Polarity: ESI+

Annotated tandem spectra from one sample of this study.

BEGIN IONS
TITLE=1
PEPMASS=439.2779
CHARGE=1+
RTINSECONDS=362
55.0546 1 C4H7+
58.0653 1 C3H8N+
60.0813 2 C3H10N+
62.0604 2 C2H8NO+
67.0546 3 C5H7+
69.0702 1 C5H9+
79.0543 2 C6H7+
81.0700 7 C6H9+
83.0856 1 C6H11+
85.0284 6 C4H5O2+
93.0703 2 C7H9+
95.0856 5 C7H11+
105.0703 1 C8H9+
107.0853 2 C8H11+
109.1012 5 C8H13+
113.9702 1
121.1010 5 C9H13+
123.1174 2 C9H15+
128.0319 18 C3H7NNaO3+
130.0496 1 C5H8NO3+
133.1007 1 C10H13+
135.1169 3 C10H15+
147.1173 1 C11H15+
149.0965 3 C10H13O+
149.1327 1 C11H17+
159.1160 2 C12H15+
161.1085 1
173.1323 2 C13H17+
227.9758 1
245.2537 1
299.2570 15 C18H35O3+
352.2463 19 C18H35NNaO4+
421.2664 8 C21H38N2NaO5+
439.2779 100 C21H40N2NaO6+ (precursor)
END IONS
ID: Ion C21H40N2NaO6+, likely [M+Na]+ of C21H40N2O6; structure open.

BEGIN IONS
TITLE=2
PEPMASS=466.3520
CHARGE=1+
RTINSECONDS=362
55.0548 4 C4H7+
60.0813 18 C3H10N+
67.0546 4
69.0704 16 C5H9+
79.0547 4 C6H7+
80.0627 3
81.0701 26 C6H9+
85.0286 100 C4H5O2+
86.0317 4
93.0699 7 C7H9+
95.0858 15 C7H11+
97.1014 5 C7H13+
105.0699 4 C8H9+
107.0854 8 C8H11+
109.1014 15 C8H13+
121.1014 7 C9H13+
125.0594 3
135.1174 6 C10H15+
137.0599 50 C8H9O2+
151.0759 5 C9H11O2+
162.1124 8 C7H16NO3+
163.0756 15 C10H11O2+
163.1484 5 C12H19+
177.0910 7 C11H13O2+
180.1049 4
213.8065 4
262.9232 5
373.2757 21 C24H37O3+
405.2996 8 C25H41O4+
447.3508 5
466.3534 58 C27H48NO5+ (precursor)
END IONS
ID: Fragments are those of a acylcarnitine. Mass fits CAR 20:3;O, C27H47NO5, as [M+H]+.

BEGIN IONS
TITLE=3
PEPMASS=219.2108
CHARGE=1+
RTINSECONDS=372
55.0548 6 C4H7+
56.9653 6
57.0704 26 C4H9+
59.9868 3
67.0546 22 C5H7+
69.0702 8 C5H9+
71.0858 14 C5H11+
79.0544 8 C6H7+
81.0701 39 C6H9+
83.0856 8 C6H11+
91.0544 4 C7H7+
93.0699 42 C7H9+
95.0856 36 C7H11+
97.1014 8 C7H13+
107.0856 52 C8H11+
109.1013 19 C8H13+
121.1012 64 C9H13+
123.1168 14 C9H15+
131.0851 4
135.1167 76 C10H15+
137.1325 16 C10H17+
149.1326 54 C11H17+
163.1483 33 C12H19+
172.9526 5
177.1634 5 C13H21+
219.2111 100 C16H27+ (precursor)
END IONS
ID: Composition C16H27+; not identified further.

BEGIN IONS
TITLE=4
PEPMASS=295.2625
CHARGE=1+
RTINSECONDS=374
55.0547 36 C4H7+
57.0704 46 C4H9+
67.0546 42 C5H7+
69.0703 93 C5H9+
71.0858 31 C5H11+
81.0701 100 C6H9+
83.0857 91 C6H11+
85.1013 20 C6H13+
90.9767 26
91.0544 17 C7H7+
93.0698 33 C7H9+
95.0856 87 C7H11+
97.0649 21 C6H9O+
97.1013 96 C7H13+
105.0700 22 C8H9+
107.0856 37 C8H11+
109.1013 63 C8H13+
111.1168 37 C8H15+
119.0857 27 C9H11+
121.1012 47 C9H13+
123.1169 43 C9H15+
133.1012 46 C10H13+
135.1169 54 C10H15+
137.0962 16 C9H13O+
139.1119 16 C9H15O+
147.1170 45 C11H15+
149.1327 58 C11H17+
153.1275 16 C10H17O+
161.1326 31 C12H17+
163.1484 30 C12H19+
175.1481 32
189.1638 21
219.2113 30 C16H27+
237.2217 16 C16H29O+
245.2266 96 C18H29+
263.2369 68 C18H31O+
END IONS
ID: Composition C19H35O2+; not identified further. Likely class: Fatty Acyls.

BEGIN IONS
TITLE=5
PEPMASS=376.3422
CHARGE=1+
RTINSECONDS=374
57.0704 6 C4H9+
67.0547 7 C5H7+
69.0703 22 C5H9+
81.0699 27 C6H9+
83.0856 33 C6H11+
95.0855 35 C7H11+
97.1011 32 C7H13+
107.0855 17 C8H11+
109.1015 25 C8H13+
111.1169 13 C8H15+
119.0856 7 C9H11+
121.1013 19 C9H13+
123.1168 15 C9H15+
125.0960 13 C8H13O+
133.1013 15 C10H13+
135.1168 20 C10H15+
147.1174 13 C11H15+
149.1329 16 C11H17+
151.1117 8 C10H15O+
157.1228 6 C9H17O2+
161.1327 8 C12H17+
163.1486 14 C12H19+
171.1386 7 C10H19O2+
175.1491 7 C13H19+
179.1798 7 C13H23+
189.1646 5 C14H21+
213.1859 7
245.2262 68 C18H29+
263.2372 100 C18H31O+
264.2408 14
295.2626 30 C19H35O2+
312.2893 25 C19H38NO2+
313.2719 42
335.1886 7
343.2241 8
358.2787 7
END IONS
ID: Composition C21H46NO4+; not identified further. Likely class: Fatty Acyls.

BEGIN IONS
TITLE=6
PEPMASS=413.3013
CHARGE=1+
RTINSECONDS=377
69.0702 3
81.0701 3
83.0858 2
84.0811 5 C5H10N+
95.0496 4 C6H7O+
95.0854 5 C7H11+
97.1016 2
107.0858 2
109.1012 5 C8H13+
116.0345 20 C4H6NO3+
121.1012 5 C9H13+
126.0221 8
145.0610 100 C5H9N2O3+
287.2370 2
395.2909 11 C22H39N2O4+
413.3051 9 C22H41N2O5+ (precursor)
END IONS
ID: Level 4: C22H41N2O5+.

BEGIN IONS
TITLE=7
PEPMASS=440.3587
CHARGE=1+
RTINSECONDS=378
57.0340 3
57.0704 22 C4H9+
62.0605 14
70.0655 7
71.0859 29 C5H11+
73.0651 5 C4H9O+
75.0443 11 C3H7O2+
81.0702 6 C6H9+
83.0857 8 C6H11+
84.0445 6
85.0285 3
85.1014 30 C6H13+
89.0598 100 C4H9O2+
93.0700 4
95.0856 6 C7H11+
98.9843 4
99.1170 3
107.0857 4
109.1014 4
112.0871 3
116.0708 4
117.0911 4
121.1012 7 C9H13+
130.0500 28
133.0861 45 C6H13O3+
135.1167 4
149.0959 5 C10H13O+
158.0928 9
175.1194 6
177.1123 15 C8H17O4+
185.1904 4 C12H25O+
229.2163 7 C14H29O2+
273.2431 3
283.1748 10 C12H27O7+
397.2718 4
423.3326 16 C22H47O7+
END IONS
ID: Composition C22H50NO7+; not identified further.

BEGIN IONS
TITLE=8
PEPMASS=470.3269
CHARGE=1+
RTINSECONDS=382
60.0813 5 C3H10N+
67.0547 9 C5H7+
79.0546 7 C6H7+
81.0700 14 C6H9+
85.0286 100 C4H5O2+
86.0317 2
91.0546 8 C7H7+
93.0700 9 C7H9+
95.0855 3
105.0701 4 C8H9+
107.0860 3
109.1016 3
117.0700 3
119.0855 2
121.1012 2
129.0698 3
131.0856 4 C10H11+
133.1019 3
135.1176 2
140.0688 3
144.1015 3
162.1125 2
291.9428 2
388.1223 2
435.9363 2
450.1229 2
470.3260 35 C29H44NO4+ (precursor)
END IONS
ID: Composition C29H44NO4+; not identified further.
